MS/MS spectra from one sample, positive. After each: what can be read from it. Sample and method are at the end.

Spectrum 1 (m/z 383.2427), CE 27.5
55.0551 34 C4H7+
67.0551 100 C5H7+
69.0707 23 C5H9+
79.0550 47 C6H7+
81.0706 85 C6H9+
83.0862 23 C6H11+
91.0548 52 C7H7+
93.0704 48 C7H9+
95.0497 23 C6H7O+
95.0860 30 C7H11+
105.0703 34 C8H9+
107.0859 34 C8H11+
109.1015 58 C8H13+
119.0857 30 C9H11+
121.1016 18 C9H13+
125.0959 16 C8H13O+
133.1013 45 C10H13+
147.1166 17 C11H15+
273.1843 37
291.1956 81 C18H27O3+
365.2333 49 C21H33O5+
383.2459 17 precursor
Annotation: Ion formula C21H35O6+; adduct and structure open.

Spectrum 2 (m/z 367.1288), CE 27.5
85.0290 2
91.0548 13 C7H7+
119.0494 31 C8H7O+
130.0653 8 C9H8N+
136.0616 2
147.0441 100 C9H7O2+
157.0761 22 C10H9N2+
203.0815 64 C11H11N2O2+
279.1117 2
349.1179 14
Annotation: C20H19N2O5+; most likely C20H18N2O5 as [M+H]+. No structure assigned.
Ranked candidates for C20H18N2O5 [M+H]+: O=C(O)C1CC2(O)c3ccccc3NC2N1C(=O)C=Cc1ccc(O)cc1 (in silico) 0.09; O=C(C=Cc1ccc(O)cc1)NC(Cc1c[nH]c2ccc(O)cc12)C(=O)O 0.08; none of these 0.83

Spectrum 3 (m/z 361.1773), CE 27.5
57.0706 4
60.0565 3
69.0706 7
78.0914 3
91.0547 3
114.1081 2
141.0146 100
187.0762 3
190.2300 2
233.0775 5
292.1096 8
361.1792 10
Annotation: Not annotated.

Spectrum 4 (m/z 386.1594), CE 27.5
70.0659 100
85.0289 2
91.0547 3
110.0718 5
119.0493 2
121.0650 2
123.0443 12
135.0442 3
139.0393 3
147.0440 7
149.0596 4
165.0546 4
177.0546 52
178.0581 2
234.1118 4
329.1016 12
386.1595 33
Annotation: Unknown.

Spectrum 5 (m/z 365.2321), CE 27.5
55.0551 36 C4H7+
57.0344 16 C3H5O+
67.0551 52 C5H7+
69.0707 65 C5H9+
79.0549 42 C6H7+
81.0706 38 C6H9+
83.0861 16 C6H11+
91.0548 32 C7H7+
93.0704 28 C7H9+
95.0497 15 C6H7O+
95.0861 19 C7H11+
97.0290 17 C5H5O2+
97.1017 21 C7H13+
105.0703 20 C8H9+
107.0860 21 C8H11+
117.0702 13 C9H9+
119.0858 19 C9H11+
125.0963 18 C8H13O+
223.1325 24 C13H19O3+
273.1850 24 C18H25O2+
291.1953 100 C18H27O3+
365.2319 44 precursor
Annotation: Ion formula C21H33O5+; adduct and structure open.

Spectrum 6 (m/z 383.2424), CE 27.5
55.0551 32 C4H7+
67.0550 100 C5H7+
69.0706 25 C5H9+
79.0549 43 C6H7+
81.0706 81 C6H9+
91.0548 58 C7H7+
93.0705 47 C7H9+
95.0497 22 C6H7O+
95.0861 38 C7H11+
105.0701 53 C8H9+
107.0495 24 C7H7O+
107.0857 49 C8H11+
109.0651 18 C7H9O+
109.1015 54 C8H13+
119.0856 21 C9H11+
131.0856 19 C10H11+
133.1013 49 C10H13+
151.1121 28 C10H15O+
251.1126 19
273.1853 22 C18H25O2+
291.1955 48 C18H27O3+
365.2342 28
Annotation: Ion formula C21H35O6+; adduct and structure open.

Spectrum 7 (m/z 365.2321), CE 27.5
55.0551 33 C4H7+
57.0344 33 C3H5O+
67.0551 94 C5H7+
69.0707 27 C5H9+
79.0550 80 C6H7+
81.0706 100 C6H9+
91.0548 92 C7H7+
93.0705 75 C7H9+
95.0498 25 C6H7O+
95.0860 40 C7H11+
105.0703 77 C8H9+
107.0496 25 C7H7O+
107.0860 56 C8H11+
109.1016 40 C8H13+
119.0859 23 C9H11+
131.0858 30 C10H11+
133.1014 81 C10H13+
135.0804 22 C9H11O+
151.1119 49 C10H15O+
273.1850 46 C18H25O2+
291.1952 33 C18H27O3+
365.2321 42 precursor
Annotation: Ion formula C21H33O5+; adduct and structure open.

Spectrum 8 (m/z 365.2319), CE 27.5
55.0551 35 C4H7+
57.0343 13 C3H5O+
67.0550 38 C5H7+
69.0342 17 C4H5O+
69.0706 49 C5H9+
79.0549 34 C6H7+
81.0705 26 C6H9+
83.0862 12 C6H11+
91.0548 20 C7H7+
93.0704 21 C7H9+
95.0860 14 C7H11+
97.0289 19 C5H5O2+
97.1017 19 C7H13+
105.0703 14 C8H9+
107.0859 16 C8H11+
109.1015 11 C8H13+
119.0857 14 C9H11+
125.0963 13 C8H13O+
223.1328 35 C13H19O3+
273.1849 14 C18H25O2+
291.1952 100 C18H27O3+
365.2315 46 precursor
Annotation: Ion formula C21H33O5+; adduct and structure open.

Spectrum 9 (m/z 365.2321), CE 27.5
57.0344 53 C3H5O+
67.0550 47 C5H7+
79.0549 25 C6H7+
81.0705 23 C6H9+
85.0654 38 C5H9O+
91.0548 23 C7H7+
93.0704 22 C7H9+
95.0496 58 C6H7O+
95.0860 15 C7H11+
105.0703 17 C8H9+
107.0859 15 C8H11+
109.0651 50 C7H9O+
113.0600 100 C6H9O2+
117.0701 11 C9H9+
119.0857 11 C9H11+
131.0856 15 C10H11+
135.0805 36 C9H11O+
145.1013 11 C11H13+
161.0959 10 C11H13O+
217.1588 14 C15H21O+
273.1848 23 C18H25O2+
291.1952 27 C18H27O3+
Annotation: Ion formula C21H33O5+; adduct and structure open.

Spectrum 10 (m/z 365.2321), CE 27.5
55.0551 28 C4H7+
57.0344 60 C3H5O+
67.0550 79 C5H7+
69.0707 49 C5H9+
79.0549 50 C6H7+
81.0706 45 C6H9+
85.0654 42 C5H9O+
91.0548 38 C7H7+
93.0704 38 C7H9+
95.0497 63 C6H7O+
95.0861 21 C7H11+
105.0703 27 C8H9+
107.0860 31 C8H11+
109.0651 47 C7H9O+
113.0600 100 C6H9O2+
119.0855 17 C9H11+
131.0856 19 C10H11+
135.0804 35 C9H11O+
217.1585 16 C15H21O+
273.1852 34 C18H25O2+
291.1955 82 C18H27O3+
365.2320 30 precursor
Annotation: Ion formula C21H33O5+; adduct and structure open.

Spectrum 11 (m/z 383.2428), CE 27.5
55.0551 29 C4H7+
67.0551 100 C5H7+
69.0707 20 C5H9+
79.0551 42 C6H7+
81.0706 73 C6H9+
91.0548 44 C7H7+
93.0704 44 C7H9+
95.0499 15 C6H7O+
95.0860 32 C7H11+
105.0703 41 C8H9+
107.0861 35 C8H11+
109.1015 76 C8H13+
119.0859 27 C9H11+
121.1016 17 C9H13+
131.0853 23 C10H11+
133.0650 18 C9H9O+
133.1013 47 C10H13+
151.1118 21 C10H15O+
173.1183 15 C9H17O3+
273.1850 36 C18H25O2+
291.1950 51
365.2327 40 C21H33O5+
Annotation: Ion formula C21H35O6+; adduct and structure open.

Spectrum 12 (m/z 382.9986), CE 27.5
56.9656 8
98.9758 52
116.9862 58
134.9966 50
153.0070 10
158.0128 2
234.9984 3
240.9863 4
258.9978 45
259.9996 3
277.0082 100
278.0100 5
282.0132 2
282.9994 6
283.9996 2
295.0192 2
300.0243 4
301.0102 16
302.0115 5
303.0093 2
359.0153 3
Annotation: No annotation.

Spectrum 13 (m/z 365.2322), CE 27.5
55.0551 35 C4H7+
57.0344 31 C3H5O+
67.0551 88 C5H7+
69.0706 30 C5H9+
79.0550 86 C6H7+
81.0706 100 C6H9+
91.0549 87 C7H7+
93.0704 70 C7H9+
95.0497 38 C6H7O+
95.0861 43 C7H11+
105.0704 65 C8H9+
107.0496 32 C7H7O+
107.0860 53 C8H11+
109.1015 27 C8H13+
119.0860 29 C9H11+
131.0856 40 C10H11+
133.0649 29 C9H9O+
133.1014 50 C10H13+
149.0963 34 C10H13O+
273.1854 51 C18H25O2+
291.1953 37 C18H27O3+
365.2330 83 precursor
Annotation: Ion formula C21H33O5+; adduct and structure open.

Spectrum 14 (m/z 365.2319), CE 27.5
55.0551 33 C4H7+
57.0344 13 C3H5O+
67.0551 37 C5H7+
69.0343 16 C4H5O+
69.0707 45 C5H9+
79.0549 33 C6H7+
81.0706 27 C6H9+
91.0548 22 C7H7+
93.0704 20 C7H9+
95.0497 14 C6H7O+
95.0861 16 C7H11+
97.0291 18 C5H5O2+
97.1017 18 C7H13+
105.0703 17 C8H9+
107.0860 17 C8H11+
109.1015 11 C8H13+
119.0858 15 C9H11+
125.0961 15 C8H13O+
223.1327 35 C13H19O3+
273.1854 21 C18H25O2+
291.1954 100 C18H27O3+
365.2319 69 precursor
Annotation: Ion formula C21H33O5+; adduct and structure open.

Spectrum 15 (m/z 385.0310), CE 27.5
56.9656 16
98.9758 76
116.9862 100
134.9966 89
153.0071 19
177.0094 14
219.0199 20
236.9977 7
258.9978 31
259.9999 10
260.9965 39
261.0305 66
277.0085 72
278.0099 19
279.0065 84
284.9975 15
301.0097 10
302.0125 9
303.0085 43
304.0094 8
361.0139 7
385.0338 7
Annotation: No annotation.

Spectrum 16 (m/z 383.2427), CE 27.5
55.0551 34 C4H7+
67.0551 100 C5H7+
69.0707 23 C5H9+
79.0550 47 C6H7+
81.0706 85 C6H9+
83.0862 23 C6H11+
91.0548 52 C7H7+
93.0704 48 C7H9+
95.0497 23 C6H7O+
95.0860 30 C7H11+
105.0703 34 C8H9+
107.0859 34 C8H11+
109.1015 58 C8H13+
119.0857 30 C9H11+
121.1016 18 C9H13+
125.0959 16 C8H13O+
133.1013 45 C10H13+
147.1166 17 C11H15+
273.1843 37
291.1956 81 C18H27O3+
365.2333 49 C21H33O5+
383.2459 17 precursor
Annotation: Ion formula C21H35O6+; adduct and structure open.

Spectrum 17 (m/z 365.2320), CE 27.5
55.0551 48 C4H7+
56.9656 41
57.0344 32 C3H5O+
67.0551 79 C5H7+
69.0707 65 C5H9+
79.0549 68 C6H7+
81.0706 79 C6H9+
91.0548 57 C7H7+
93.0704 56 C7H9+
95.0861 31 C7H11+
105.0704 45 C8H9+
107.0496 25 C7H7O+
107.0859 40 C8H11+
109.1016 27 C8H13+
119.0857 34 C9H11+
133.1013 40 C10H13+
223.1323 30 C13H19O3+
259.0856 42
273.1850 44 C18H25O2+
291.1953 100 C18H27O3+
347.1537 36
365.2325 49 precursor
Annotation: Ion formula C21H33O5+; adduct and structure open.

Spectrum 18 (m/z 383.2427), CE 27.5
55.0551 49 C4H7+
67.0550 100 C5H7+
69.0707 25 C5H9+
79.0549 44 C6H7+
81.0705 92 C6H9+
83.0860 24 C6H11+
91.0549 40 C7H7+
93.0704 34 C7H9+
95.0861 32 C7H11+
97.1018 25 C7H13+
105.0702 30 C8H9+
107.0859 28 C8H11+
109.1015 65 C8H13+
119.0858 28 C9H11+
123.0811 22 C8H11O+
125.0964 22 C8H13O+
137.0599 71 C8H9O2+
273.1848 26 C18H25O2+
277.1801 39 C17H25O3+
291.1949 71
365.2336 29 C21H33O5+
383.2453 34 precursor
Annotation: Ion formula C21H35O6+; adduct and structure open.

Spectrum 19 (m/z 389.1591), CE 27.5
55.0187 40 C3H3O+
103.0547 22 C8H7+
107.0496 20 C7H7O+
123.0443 19 C7H7O2+
129.0700 17 C10H9+
131.0493 20 C9H7O+
137.0597 51 C8H9O2+
157.0652 14 C11H9O+
167.0703 39 C9H11O3+
174.0676 15 C11H10O2+•
175.0755 19 C11H11O2+
177.0545 36 C10H9O3+
181.0495 100 C9H9O4+
189.0909 25 C12H13O2+
209.0807 54 C11H13O4+
219.1015 43 C13H15O3+
249.0916 14
261.0909 15 C18H13O2+
277.0859 30 C18H13O3+
339.1229 40 C20H19O5+
371.1494 30 C21H23O6+
389.1607 40 precursor
Annotation: Ion formula C21H25O7+; adduct and structure open.

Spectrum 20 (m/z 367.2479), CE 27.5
55.0551 32 C4H7+
57.0344 13 C3H5O+
67.0551 43 C5H7+
69.0707 32 C5H9+
71.0863 28 C5H11+
79.0549 29 C6H7+
81.0706 37 C6H9+
83.0862 10 C6H11+
91.0549 23 C7H7+
93.0705 22 C7H9+
95.0497 15 C6H7O+
95.0861 18 C7H11+
97.1018 10 C7H13+
99.0810 21 C6H11O+
105.0704 19 C8H9+
107.0860 20 C8H11+
109.1015 17 C8H13+
133.1013 19 C10H13+
151.1120 10 C10H15O+
275.2005 20 C18H27O2+
293.2112 100 C18H29O3+
367.2484 24 precursor
Annotation: Ion formula C21H35O5+; adduct and structure open.

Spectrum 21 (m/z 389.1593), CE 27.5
95.0494 5 C6H7O+
119.0496 9 C8H7O+
123.0443 100 C7H7O2+
139.0391 31 C7H7O3+
147.0441 31 C9H7O2+
151.0391 39 C8H7O3+
161.0599 10 C10H9O2+
163.0389 8 C9H7O3+
165.0549 20 C9H9O3+
169.0501 5 C8H9O4+
173.0600 16 C11H9O2+
177.0549 15 C10H9O3+
181.0490 5 C9H9O4+
193.0861 49 C11H13O3+
207.0652 11 C11H11O4+
219.1017 17 C13H15O3+
237.1124 9 C13H17O4+
303.0863 8 C16H15O6+
329.1026 11 C18H17O6+
345.1335 23 C19H21O6+
371.1487 12 C21H23O6+
389.1612 9 precursor
Annotation: Ion formula C21H25O7+; adduct and structure open.

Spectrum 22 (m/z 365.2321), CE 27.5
55.0551 40 C4H7+
57.0343 26 C3H5O+
67.0550 95 C5H7+
69.0707 33 C5H9+
79.0549 78 C6H7+
81.0705 100 C6H9+
91.0548 90 C7H7+
93.0704 75 C7H9+
95.0496 28 C6H7O+
95.0860 37 C7H11+
105.0702 81 C8H9+
107.0496 27 C7H7O+
107.0858 55 C8H11+
109.1015 49 C8H13+
119.0858 24 C9H11+
131.0854 32 C10H11+
133.1013 86 C10H13+
149.0962 24 C10H13O+
151.1117 43 C10H15O+
273.1848 38 C18H25O2+
291.1953 29 C18H27O3+
365.2314 49 precursor
Annotation: Ion formula C21H33O5+; adduct and structure open.

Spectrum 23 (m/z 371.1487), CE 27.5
68.9977 14 C3HO2+
69.0706 23 C5H9+
81.0705 18 C6H9+
91.0544 15 C7H7+
93.0703 10 C7H9+
107.0495 12 C7H7O+
119.0495 12 C8H7O+
121.0650 19 C8H9O+
123.0443 100 C7H7O2+
135.0443 9 C8H7O2+
139.0391 16 C7H7O3+
147.0441 48 C9H7O2+
149.0598 91 C9H9O2+
151.0392 11 C8H7O3+
165.0549 16 C9H9O3+
175.0756 15 C11H11O2+
177.0541 13 C10H9O3+
181.0497 26 C9H9O4+
207.1019 11 C12H15O3+
235.0961 26 C13H15O4+
237.1122 13 C13H17O4+
371.1490 19 precursor
Annotation: Ion formula C21H23O6+; adduct and structure open.

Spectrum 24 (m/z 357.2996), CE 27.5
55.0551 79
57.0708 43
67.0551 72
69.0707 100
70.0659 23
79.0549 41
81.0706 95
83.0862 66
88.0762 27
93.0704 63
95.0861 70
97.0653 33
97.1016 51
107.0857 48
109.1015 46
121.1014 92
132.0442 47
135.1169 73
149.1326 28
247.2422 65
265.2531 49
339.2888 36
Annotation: Unknown.

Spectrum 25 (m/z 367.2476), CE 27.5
55.0186 6 C3H3O+
55.0551 23 C4H7+
57.0343 9 C3H5O+
67.0551 25 C5H7+
69.0707 25 C5H9+
71.0863 31 C5H11+
79.0549 17 C6H7+
81.0705 22 C6H9+
83.0862 8 C6H11+
85.0290 6 C4H5O2+
91.0546 8 C7H7+
93.0704 14 C7H9+
95.0497 7 C6H7O+
95.0860 11 C7H11+
97.1016 10 C7H13+
99.0809 25 C6H11O+
107.0857 8 C8H11+
109.1017 6 C8H13+
125.0964 8 C8H13O+
275.2003 9 C18H27O2+
293.2111 100 C18H29O3+
367.2486 20 precursor
Annotation: Ion formula C21H35O5+; adduct and structure open.

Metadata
Study organism: Artocarpus heterophyllus
Instrument: Q Exactive
Data set: Reference metabolome of Artocarpus heterophyllus, several tissues, redundant spectra removed
